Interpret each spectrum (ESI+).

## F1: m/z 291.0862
(107.0721 6)
(119.0491 6) [C8H7O+]
(123.0439 24) [C7H7O2+]
(133.0591 9)
(133.0878 6)
(139.0393 100) [C7H7O3+]
(140.0400 8)
(151.0412 7)
(152.0422 8)
(163.0377 9)
(165.0549 18) [C9H9O3+]
(168.0686 6)
(179.0691 11)
(207.0646 12) [C11H11O4+ (C4H4O2 lost)]
(220.2237 6)
(249.0808 6)
(265.0471 6)
(291.0873 38) [C15H15O6+ (precursor)]
Interpretation: Ion formula C15H15O6+; adduct and structure open. Retention 2.1 min.
Chance of each structure for C15H14O6 [M+H]+: epicatechin, Oc1cc(O)c2c(c1)OC(c1ccc(O)c(O)c1)C(O)C2: 31% | 2-(3,4-dihydroxyphenyl)-3,4-dihydro-2H-chromene-3,6,7-triol, Oc1ccc(C2Oc3cc(O)c(O)cc3CC2O)cc1O: 3% | none of these: 66%

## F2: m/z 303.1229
(75.0456 8)
(97.0255 8)
(116.0736 7)
(126.1388 8)
(133.0545 8)
(137.0600 100) [C8H9O2+]
(138.0635 7)
(155.1119 7)
(181.0669 8)
(187.1483 7) [C14H19+]
(189.0522 12)
(213.0869 10)
(240.1349 7)
(270.9573 7)
(274.1219 8)
(285.1142 8)
(285.1732 8)
(286.3004 7)
Interpretation: Ion formula C17H19O5+; adduct and structure open. Retention 2.1 min.

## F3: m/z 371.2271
(89.0589 48) [C4H9O2+]
(107.0844 5)
(133.0863 65) [C6H13O3+]
(134.0933 8)
(137.0967 15) [C9H13O+]
(149.1327 5) [C11H17+]
(151.1113 5) [C10H15O+]
(177.1120 38) [C8H17O4+]
(191.1422 23) [C13H19O+]
(192.1466 8)
(209.1520 20)
(210.1556 5)
(221.1378 12) [C10H21O5+]
(265.1661 6) [C12H25O6+]
(266.1648 5)
(283.1776 10)
(327.1953 6)
(371.2274 100) [C16H35O9+ (precursor)]
Interpretation: Ion formula C16H35O9+; adduct and structure open. Retention 2.9 min.

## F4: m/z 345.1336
(137.0592 14) [C8H9O2+]
(163.0763 11) [C10H11O2+]
(181.0499 19) [C9H9O4+]
(211.0756 100) [C14H11O2+]
(212.0778 24)
(224.0723 8)
(225.0909 38) [C15H13O2+]
(246.0958 10)
(253.0855 22) [C16H13O3+ (C3H8O3 lost)]
(263.1073 18) [C18H15O2+ (CH6O4 lost)]
(264.1103 10)
(267.1014 9) [C17H15O3+ (C2H6O3 lost)]
(273.0895 15) [C19H13O2+ (H8O4 lost)]
(291.1024 30) [C19H15O3+ (3 H2O lost)]
(292.1050 11)
(309.1121 51) [C19H17O4+ (2 H2O lost)]
(310.1172 11)
(327.1256 9)
Interpretation: Ion C19H21O6+, likely [M+H]+ of C19H20O6; structure open. Retention 3.0 min.
Chance of each structure for C19H20O6 [M+H]+: carpinontriol B, O=C1CCc2ccc(O)c(c2)-c2cc(ccc2O)CC(O)C(O)C1O: 13% | Carpinontriol A, O=C1CC(O)C(O)Cc2ccc(O)c(c2)-c2cc(ccc2O)CC1O: 11% | O=C1CC(O)Cc2ccc(O)c(c2)-c2cc(ccc2O)CC(O)C1O: 4% | none of these: 72%

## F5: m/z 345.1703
(85.0257 14)
(95.0862 17) [C7H11+]
(105.0676 17)
(107.0865 17) [C8H11+]
(133.0650 42) [C9H9O+]
(137.0601 100) [C8H9O2+]
(155.1059 14) [C9H15O2+]
(163.0744 96) [C10H11O2+]
(181.0476 13)
(195.1324 13)
(249.1208 13)
(295.1339 27) [C19H19O3+ (CH6O2 lost)]
(299.1134 14)
(301.1063 17) [C17H17O5+ (C3H8 lost)]
(304.1636 14)
(326.1936 15)
(329.1716 14)
(343.2108 38)
Interpretation: Ion formula C20H25O5+; adduct and structure open. Retention 3.6 min.
Chance of each structure: Secoisolariciresinol, COc1cc(CC(CO)C(CO)Cc2ccc(O)c(OC)c2)ccc1O as [M+H-H2O]+: 13% | 3,4-Divanillyltetrahydrofuran, COc1cc(CC2COCC2Cc2ccc(O)c(OC)c2)ccc1O as [M+H]+: 10% | none of these: 77%

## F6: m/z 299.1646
(97.0647 9) [C6H9O+]
(105.0691 16) [C8H9+]
(107.0493 100) [C7H7O+]
(108.0545 12)
(121.1004 15) [C9H13+]
(132.0611 9)
(133.0651 14) [C9H9O+]
(156.0964 10)
(165.0922 9)
(169.1140 10)
(173.0299 11)
(187.1271 10)
(191.1072 9) [C12H15O2+]
(207.0677 9)
(230.8306 13)
(266.1811 10)
(271.2061 10)
(275.2315 12)
Interpretation: Ion formula C19H23O3+; adduct and structure open. Retention 4.9 min.

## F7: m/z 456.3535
(89.0588 11) [C4H9O2+]
(117.0918 5) [C6H13O2+]
(133.0858 29) [C6H13O3+]
(157.1568 10)
(177.1125 14) [C8H17O4+]
(201.1858 15) [C12H25O2+]
(221.1400 5)
(245.2108 8) [C14H29O3+]
(283.1750 6) [C12H27O7+]
(327.2015 9) [C14H31O8+]
(395.2992 4) [C20H43O7+ (C2H7NO lost)]
(439.3267 100) [C22H47O8+ (NH3 lost)]
(440.3299 34)
(441.3311 7)
(456.3519 97) [C22H50NO8+ (precursor)]
Interpretation: Ion C22H50NO8+, likely [M+NH4]+ of C22H46O8; structure open. Likely class: Organooxygen compounds. Retention 5.5 min.
Chance of each structure for C22H46O8 [M+NH4]+: CCCCCCCCOCCOCCOCCOCCOCCOCCOCCO: 27% | CCCCC(CC)COCCOCCOCCOCCOCCOCCOCCO: 3% | none of these: 70%

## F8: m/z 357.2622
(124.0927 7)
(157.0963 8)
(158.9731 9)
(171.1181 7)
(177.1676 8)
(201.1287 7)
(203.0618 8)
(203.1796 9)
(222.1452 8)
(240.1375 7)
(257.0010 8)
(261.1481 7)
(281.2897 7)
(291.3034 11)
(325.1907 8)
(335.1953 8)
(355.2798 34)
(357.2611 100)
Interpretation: No annotation. Retention 7.3 min.

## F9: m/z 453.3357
(123.1163 9) [C9H15+]
(133.1002 11) [C10H13+]
(137.0925 9)
(187.1454 10)
(205.1595 24) [C14H21O+]
(207.1375 11) [C13H19O2+]
(229.1583 33) [C16H21O+]
(229.1857 11)
(233.1523 19) [C15H21O2+]
(241.1893 10)
(245.2237 25)
(247.1703 9) [C16H23O2+]
(325.2889 21) [C24H37+]
(383.3253 11)
(435.3248 26) [C30H43O2+ (H2O lost)]
(437.3071 9) [C29H41O3+ (CH4 lost)]
(437.3371 11)
(453.3351 100) [C30H45O3+ (precursor)]
Interpretation: Ion formula C30H45O3+; adduct and structure open. Retention 7.4 min.

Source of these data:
Listed for the study as a whole: Homo sapiens, environmental samples
MS platform: maXis
Preparation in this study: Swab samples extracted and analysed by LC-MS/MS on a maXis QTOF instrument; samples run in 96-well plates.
Sample metadata: material: house wall surface
Data set: Amazon skin and environmental samples
